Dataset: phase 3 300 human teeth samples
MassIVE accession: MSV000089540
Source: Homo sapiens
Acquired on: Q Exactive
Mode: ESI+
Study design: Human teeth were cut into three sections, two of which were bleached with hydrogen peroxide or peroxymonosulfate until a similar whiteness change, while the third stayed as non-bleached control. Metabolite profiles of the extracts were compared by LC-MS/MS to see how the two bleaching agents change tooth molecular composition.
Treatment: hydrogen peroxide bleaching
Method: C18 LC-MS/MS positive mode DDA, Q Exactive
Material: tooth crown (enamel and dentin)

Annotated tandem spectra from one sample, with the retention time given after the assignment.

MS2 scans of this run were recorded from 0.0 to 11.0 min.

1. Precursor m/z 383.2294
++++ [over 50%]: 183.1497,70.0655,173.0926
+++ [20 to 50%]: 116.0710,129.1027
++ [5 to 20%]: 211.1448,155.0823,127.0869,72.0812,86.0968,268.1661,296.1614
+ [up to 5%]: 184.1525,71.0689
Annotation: C18H31N4O5+; most likely C18H30N4O5 as [M+H]+. No structure assigned. Likely class: Polypeptides. Retention time: 1.9 min.
Peak formulas, by exact mass: 70.0655 = C4H8N+ | 72.0812 = C4H10N+ | 86.0968 = C5H12N+ | 116.0710 = C5H10NO2+ | 127.0869 = C6H11N2O+ | 129.1027 = C6H13N2O+ | 155.0823 = C7H11N2O2+ | 173.0926 = C7H13N2O3+ | 183.1497 = C10H19N2O+ | 211.1448 = C11H19N2O2+ | 268.1661 = C13H22N3O3+ | 296.1614 = C14H22N3O4+ loss of C4H9NO
Chance of each structure for C18H30N4O5 [M+H]+: CCC(C)C(NC(=O)C1CCCN1)C(=O)NCC(=O)N1CCCC1C(=O)O (in silico): 7% | CC(C)CC(NC(=O)C1CCCN1)C(=O)NCC(=O)N1CCCC1C(=O)O (in silico): 6% | other: 87%

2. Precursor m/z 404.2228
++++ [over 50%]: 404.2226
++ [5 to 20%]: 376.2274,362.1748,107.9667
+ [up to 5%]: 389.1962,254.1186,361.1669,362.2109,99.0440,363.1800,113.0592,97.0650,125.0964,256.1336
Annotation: The ion is C26H30NO3+. Retention time: 6.4 min.
Peak formulas, by exact mass: 97.0650 = C6H9O+ | 99.0440 = C5H7O2+ | 113.0592 = C6H9O2+ | 125.0964 = C8H13O+ | 254.1186 = C16H16NO2+ | 256.1336 = C16H18NO2+ | 361.1669 = C23H23NO3+• | 362.1748 = C23H24NO3+ loss of C3H6 | 376.2274 = C25H30NO2+ loss of CO | 404.2226 = C26H30NO3+ precursor

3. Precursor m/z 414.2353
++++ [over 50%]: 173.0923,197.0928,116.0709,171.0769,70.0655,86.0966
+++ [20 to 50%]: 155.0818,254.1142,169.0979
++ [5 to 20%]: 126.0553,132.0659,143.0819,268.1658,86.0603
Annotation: The ion is C18H32N5O6+. Retention time: 1.2 min.
Peak formulas, by exact mass: 70.0655 = C4H8N+ | 86.0603 = C4H8NO+ | 86.0966 = C5H12N+ | 116.0709 = C5H10NO2+ | 126.0553 = C6H8NO2+ | 132.0659 = C5H10NO3+ | 143.0819 = C6H11N2O2+ | 155.0818 = C7H11N2O2+ | 169.0979 = C8H13N2O2+ | 171.0769 = C7H11N2O3+ | 173.0923 = C7H13N2O3+ | 197.0928 = C9H13N2O3+ | 254.1142 = C11H16N3O4+ | 268.1658 = C13H22N3O3+

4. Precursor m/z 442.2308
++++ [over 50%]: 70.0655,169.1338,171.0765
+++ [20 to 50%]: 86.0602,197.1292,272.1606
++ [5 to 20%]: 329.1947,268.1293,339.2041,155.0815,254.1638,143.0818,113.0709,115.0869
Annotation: C19H32N5O7+; most likely C19H31N5O7 as [M+H]+. No structure assigned. Likely class: Polypeptides. Retention time: 0.6 min.
Peak formulas, by exact mass: 70.0655 = C4H8N+ | 86.0602 = C4H8NO+ | 113.0709 = C5H9N2O+ | 115.0869 = C5H11N2O+ | 143.0818 = C6H11N2O2+ | 155.0815 = C7H11N2O2+ | 169.1338 = C9H17N2O+ | 171.0765 = C7H11N2O3+ | 197.1292 = C10H17N2O2+ | 254.1638 = C13H22N2O3+• | 268.1293 = C12H18N3O4+ | 272.1606 = C12H22N3O4+ | 329.1947 = C15H27N3O5+• | 339.2041 = C16H27N4O4+

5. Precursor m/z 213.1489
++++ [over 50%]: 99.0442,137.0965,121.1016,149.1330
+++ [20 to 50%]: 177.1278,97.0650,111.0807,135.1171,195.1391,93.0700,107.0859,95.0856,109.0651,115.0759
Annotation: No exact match. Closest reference: 12-Hydroxy lauric acid, O=C(O)CCCCCCCCCCCO ([M+H-H2O]+ 199.1693), shifted by +13.9793 (+O -H2). That gives C12H21O3+. The link is tentative. Retention time: 3.6 min.
Peak formulas, by exact mass: 93.0700 = C7H9+ | 95.0856 = C7H11+ | 97.0650 = C6H9O+ | 99.0442 = C5H7O2+ | 107.0859 = C8H11+ | 109.0651 = C7H9O+ | 111.0807 = C7H11O+ | 115.0759 = C6H11O2+ loss of C6H10O | 121.1016 = C9H13+ loss of C3H8O3 | 135.1171 = C10H15+ loss of C2H6O3 | 137.0965 = C9H13O+ loss of C3H8O2 | 177.1278 = C12H17O+ loss of 2 H2O | 195.1391 = C12H19O2+ loss of H2O

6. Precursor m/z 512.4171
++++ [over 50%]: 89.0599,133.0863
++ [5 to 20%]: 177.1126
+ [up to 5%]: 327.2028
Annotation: C26H58NO8+; most likely C26H54O8 as [M+NH4]+. No structure assigned. Likely class: Organooxygen compounds. Retention time: 6.3 min.
Peak formulas, by exact mass: 89.0599 = C4H9O2+ | 133.0863 = C6H13O3+ | 177.1126 = C8H17O4+
Chance of each structure for C26H54O8 [M+NH4]+: Dodecylheptaglycol, CCCCCCCCCCCCOCCOCCOCCOCCOCCOCCOCCO: 30% | CCCCCCCCCCC(C)OCCOCCOCCOCCOCCOCCOCCO (in silico): 5% | other: 65%

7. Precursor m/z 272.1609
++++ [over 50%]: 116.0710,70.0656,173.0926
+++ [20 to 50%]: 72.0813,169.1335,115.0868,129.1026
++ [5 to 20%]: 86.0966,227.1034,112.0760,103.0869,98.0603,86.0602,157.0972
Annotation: C12H22N3O4+; most likely C12H21N3O4 as [M+H]+. No structure assigned. Retention time: 0.6 min.
Peak formulas, by exact mass: 70.0656 = C4H8N+ | 72.0813 = C4H10N+ | 86.0602 = C4H8NO+ | 86.0966 = C5H12N+ | 98.0603 = C5H8NO+ | 103.0869 = C4H11N2O+ | 112.0760 = C6H10NO+ | 115.0868 = C5H11N2O+ | 116.0710 = C5H10NO2+ | 129.1026 = C6H13N2O+ | 157.0972 = C7H13N2O2+ | 169.1335 = C9H17N2O+ | 173.0926 = C7H13N2O3+ loss of C5H9NO | 227.1034 = C10H15N2O4+ loss of C2H7N

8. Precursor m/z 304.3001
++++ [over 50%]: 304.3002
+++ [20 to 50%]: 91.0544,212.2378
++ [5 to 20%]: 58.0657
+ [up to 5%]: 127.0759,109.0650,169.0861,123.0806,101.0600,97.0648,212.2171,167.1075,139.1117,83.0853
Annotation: Benzododecinium, CCCCCCCCCCCC[N+](C)(C)Cc1ccccc1 or a close isomer (C21H38N, [M]+). Likely class: Benzene and substituted derivatives. Retention time: 5.4 min.
Peak formulas, by exact mass: 58.0657 = C3H8N+ | 91.0544 = C7H7+ | 212.2378 = C14H30N+ loss of C7H8 | 304.3002 = C21H38N+ precursor
Chance of each structure for C21H38N [M]+: Benzododecinium, CCCCCCCCCCCC[N+](C)(C)Cc1ccccc1: 94% | other: 6%

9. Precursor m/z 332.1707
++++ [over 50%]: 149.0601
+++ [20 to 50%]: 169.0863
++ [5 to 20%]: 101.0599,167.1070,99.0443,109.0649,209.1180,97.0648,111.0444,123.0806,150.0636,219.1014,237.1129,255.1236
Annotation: C15H26NO7+; most likely C15H22O7 as [M+NH4]+. No structure assigned. Retention time: 3.2 min.
Peak formulas, by exact mass: 97.0648 = C6H9O+ | 99.0443 = C5H7O2+ | 101.0599 = C5H9O2+ | 109.0649 = C7H9O+ | 111.0444 = C6H7O2+ | 123.0806 = C8H11O+ | 149.0601 = C9H9O2+ | 167.1070 = C10H15O2+ | 169.0863 = C9H13O3+ | 209.1180 = C12H17O3+ | 219.1014 = C13H15O3+ | 237.1129 = C13H17O4+ loss of C2H9NO3 | 255.1236 = C13H19O5+ loss of C2H7NO2

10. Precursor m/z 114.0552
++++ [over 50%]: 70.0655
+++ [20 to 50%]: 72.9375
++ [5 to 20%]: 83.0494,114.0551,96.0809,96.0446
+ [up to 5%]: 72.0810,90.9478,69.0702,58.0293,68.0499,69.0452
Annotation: C5H8NO2+; most likely C5H7NO2 as [M+H]+. No structure assigned. Retention time: 1.2 min.
Peak formulas, by exact mass: 70.0655 = C4H8N+ loss of CO2 | 96.0446 = C5H6NO+ loss of H2O | 114.0551 = C5H8NO2+ precursor

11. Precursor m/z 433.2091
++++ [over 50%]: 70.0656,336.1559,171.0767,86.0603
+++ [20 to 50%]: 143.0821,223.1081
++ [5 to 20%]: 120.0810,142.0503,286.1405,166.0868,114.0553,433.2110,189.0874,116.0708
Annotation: C21H29N4O6+; most likely C21H28N4O6 as [M+H]+. No structure assigned. Retention time: 2.1 min.
Peak formulas, by exact mass: 70.0656 = C4H8N+ | 86.0603 = C4H8NO+ | 114.0553 = C5H8NO2+ | 116.0708 = C5H10NO2+ | 120.0810 = C8H10N+ | 142.0503 = C6H8NO3+ | 143.0821 = C6H11N2O2+ | 166.0868 = C9H12NO2+ | 171.0767 = C7H11N2O3+ | 189.0874 = C7H13N2O4+ | 223.1081 = C11H15N2O3+ | 286.1405 = C12H20N3O5+ | 336.1559 = C16H22N3O5+ loss of C5H7NO | 433.2110 = C21H29N4O6+ precursor
Chance of each structure for C21H28N4O6 [M+H]+: O=C(CNC(=O)C1CC(O)CN1C(=O)C1CCCN1)NC(Cc1ccccc1)C(=O)O (in silico): 21% | other: 79%

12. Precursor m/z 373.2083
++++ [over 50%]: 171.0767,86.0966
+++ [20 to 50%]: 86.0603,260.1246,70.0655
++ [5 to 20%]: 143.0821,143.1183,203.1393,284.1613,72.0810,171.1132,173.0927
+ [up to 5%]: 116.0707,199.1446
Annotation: C16H29N4O6+; most likely C16H28N4O6 as [M+H]+. No structure assigned. Retention time: 0.7 min.
Peak formulas, by exact mass: 70.0655 = C4H8N+ | 72.0810 = C4H10N+ | 86.0603 = C4H8NO+ | 86.0966 = C5H12N+ | 116.0707 = C5H10NO2+ | 143.0821 = C6H11N2O2+ | 143.1183 = C7H15N2O+ | 171.0767 = C7H11N2O3+ | 171.1132 = C8H15N2O2+ | 173.0927 = C7H13N2O3+ | 199.1446 = C10H19N2O2+ | 203.1393 = C9H19N2O3+ | 260.1246 = C10H18N3O5+ | 284.1613 = C13H22N3O4+ loss of C3H7NO2

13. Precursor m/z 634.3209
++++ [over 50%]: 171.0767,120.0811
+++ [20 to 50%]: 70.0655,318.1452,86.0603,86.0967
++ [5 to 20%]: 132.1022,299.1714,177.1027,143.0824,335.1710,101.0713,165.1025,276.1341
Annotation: C29H44N7O9+; most likely C29H43N7O9 as [M+H]+. No structure assigned. Likely class: Polypeptides. Retention time: 2.8 min.
Peak formulas, by exact mass: 70.0655 = C4H8N+ | 86.0603 = C4H8NO+ | 86.0967 = C5H12N+ | 101.0713 = C4H9N2O+ | 120.0811 = C8H10N+ | 132.1022 = C6H14NO2+ | 143.0824 = C6H11N2O2+ | 165.1025 = C9H13N2O+ | 171.0767 = C7H11N2O3+ | 177.1027 = C10H13N2O+ | 276.1341 = C14H18N3O3+ | 318.1452 = C16H20N3O4+

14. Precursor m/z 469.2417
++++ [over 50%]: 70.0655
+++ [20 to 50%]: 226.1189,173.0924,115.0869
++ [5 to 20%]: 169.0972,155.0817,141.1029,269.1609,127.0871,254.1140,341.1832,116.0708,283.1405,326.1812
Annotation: C20H33N6O7+; most likely C20H32N6O7 as [M+H]+. No structure assigned. Likely class: Polypeptides. Retention time: 0.6 min.
Peak formulas, by exact mass: 70.0655 = C4H8N+ | 115.0869 = C5H11N2O+ | 116.0708 = C5H10NO2+ | 127.0871 = C6H11N2O+ | 141.1029 = C7H13N2O+ | 155.0817 = C7H11N2O2+ | 169.0972 = C8H13N2O2+ | 173.0924 = C7H13N2O3+ | 226.1189 = C10H16N3O3+ | 254.1140 = C11H16N3O4+ | 283.1405 = C12H19N4O4+ | 341.1832 = C15H25N4O5+

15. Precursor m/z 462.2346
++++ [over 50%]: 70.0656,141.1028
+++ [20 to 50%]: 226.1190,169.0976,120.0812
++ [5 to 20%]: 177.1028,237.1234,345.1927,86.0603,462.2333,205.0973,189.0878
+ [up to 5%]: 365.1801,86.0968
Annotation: C22H32N5O6+; most likely C22H31N5O6 as [M+H]+. No structure assigned. Likely class: Polypeptides. Retention time: 2.1 min.
Peak formulas, by exact mass: 70.0656 = C4H8N+ | 86.0603 = C4H8NO+ | 86.0968 = C5H12N+ | 120.0812 = C8H10N+ | 141.1028 = C7H13N2O+ | 169.0976 = C8H13N2O2+ | 177.1028 = C10H13N2O+ | 189.0878 = C7H13N2O4+ | 205.0973 = C11H13N2O2+ | 226.1190 = C10H16N3O3+ | 237.1234 = C12H17N2O3+ | 345.1927 = C18H25N4O3+ | 462.2333 = C22H32N5O6+ precursor
Chance of each structure for C22H31N5O6 [M+H]+: CC(NC(=O)C(Cc1ccccc1)NC(=O)CNC(=O)C(C)NC(=O)C1CCCN1)C(=O)O (in silico): 21% | other: 79%

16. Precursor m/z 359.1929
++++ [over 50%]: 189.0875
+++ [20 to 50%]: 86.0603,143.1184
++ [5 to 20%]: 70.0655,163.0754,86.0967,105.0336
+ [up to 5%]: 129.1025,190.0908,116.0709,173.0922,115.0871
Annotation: C15H27N4O6+; most likely C15H26N4O6 as [M+H]+. No structure assigned. Likely class: Carboxylic acids and derivatives. Retention time: 0.6 min.
Peak formulas, by exact mass: 70.0655 = C4H8N+ | 86.0603 = C4H8NO+ | 86.0967 = C5H12N+ | 105.0336 = C7H5O+ | 129.1025 = C6H13N2O+ | 143.1184 = C7H15N2O+ | 163.0754 = C10H11O2+ | 189.0875 = C7H13N2O4+
Chance of each structure for C15H26N4O6 [M+H]+: CC(C)CC(NC(=O)CN)C(=O)N1CC(O)CC1C(=O)NCC(=O)O (in silico): 10% | CCC(C)C(NC(=O)CN)C(=O)N1CC(O)CC1C(=O)NCC(=O)O (in silico): 4% | other: 86%

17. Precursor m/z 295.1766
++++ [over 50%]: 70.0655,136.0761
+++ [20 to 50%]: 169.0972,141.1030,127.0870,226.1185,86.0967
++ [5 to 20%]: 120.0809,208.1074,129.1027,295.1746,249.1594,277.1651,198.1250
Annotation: The ion is C14H23N4O3+. Another ion of the same compound would help confirm this. Retention time: 0.6 min.
Peak formulas, by exact mass: 70.0655 = C4H8N+ | 86.0967 = C5H12N+ | 120.0809 = C8H10N+ | 127.0870 = C6H11N2O+ | 129.1027 = C6H13N2O+ | 136.0761 = C8H10NO+ | 141.1030 = C7H13N2O+ | 169.0972 = C8H13N2O2+ | 198.1250 = C9H16N3O2+ loss of C5H7NO | 226.1185 = C10H16N3O3+ loss of C4H7N | 295.1746 = C14H23N4O3+ precursor

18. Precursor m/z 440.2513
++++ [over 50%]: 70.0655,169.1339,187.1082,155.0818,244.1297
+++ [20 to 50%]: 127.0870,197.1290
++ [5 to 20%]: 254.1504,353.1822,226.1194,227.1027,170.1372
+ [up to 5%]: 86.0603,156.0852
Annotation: C20H34N5O6+; most likely C20H33N5O6 as [M+H]+. No structure assigned. Retention time: 0.8 min.
Peak formulas, by exact mass: 70.0655 = C4H8N+ | 86.0603 = C4H8NO+ | 127.0870 = C6H11N2O+ | 155.0818 = C7H11N2O2+ | 169.1339 = C9H17N2O+ | 187.1082 = C8H15N2O3+ | 197.1290 = C10H17N2O2+ | 226.1194 = C10H16N3O3+ | 227.1027 = C10H15N2O4+ | 244.1297 = C10H18N3O4+ | 254.1504 = C12H20N3O3+ | 353.1822 = C16H25N4O5+ loss of C4H9NO
Chance of each structure for C20H33N5O6 [M+H]+: CC(NC(=O)C1CCCN1C(=O)CNC(=O)C(NC(=O)C1CCCN1)C(C)C)C(=O)O (in silico): 14% | other: 86%

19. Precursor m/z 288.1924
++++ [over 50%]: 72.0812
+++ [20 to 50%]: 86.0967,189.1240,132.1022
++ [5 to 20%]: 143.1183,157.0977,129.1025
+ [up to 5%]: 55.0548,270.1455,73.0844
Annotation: C13H26N3O4+; most likely C13H25N3O4 as [M+H]+. No structure assigned. Likely class: Polypeptides. Retention time: 2.2 min.
Peak formulas, by exact mass: 55.0548 = C4H7+ | 72.0812 = C4H10N+ | 86.0967 = C5H12N+ | 129.1025 = C6H13N2O+ | 132.1022 = C6H14NO2+ | 143.1183 = C7H15N2O+ | 157.0977 = C7H13N2O2+ | 189.1240 = C8H17N2O3+ loss of C5H9NO
Chance of each structure for C13H25N3O4 [M+H]+: Val-Gly-Ile, CCC(C)C(NC(=O)CNC(=O)C(N)C(C)C)C(=O)O: 36% | Val-Gly-Leu, CC(C)CC(NC(=O)CNC(=O)C(N)C(C)C)C(=O)O: 9% | other: 55%

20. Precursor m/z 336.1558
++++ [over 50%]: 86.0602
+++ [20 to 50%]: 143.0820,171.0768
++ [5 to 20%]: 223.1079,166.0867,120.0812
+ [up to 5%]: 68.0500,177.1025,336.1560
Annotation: C16H22N3O5+; most likely C16H21N3O5 as [M+H]+. No structure assigned. Likely class: Carboxylic acids and derivatives. Retention time: 1.4 min.
Peak formulas, by exact mass: 68.0500 = C4H6N+ | 86.0602 = C4H8NO+ | 120.0812 = C8H10N+ | 143.0820 = C6H11N2O2+ | 166.0867 = C9H12NO2+ | 171.0768 = C7H11N2O3+ | 177.1025 = C10H13N2O+ | 223.1079 = C11H15N2O3+ | 336.1560 = C16H22N3O5+ precursor
Chance of each structure for C16H21N3O5 [M+H]+: O=C(CNC(=O)C1CC(O)CN1)NC(Cc1ccccc1)C(=O)O (in silico): 22% | other: 78%
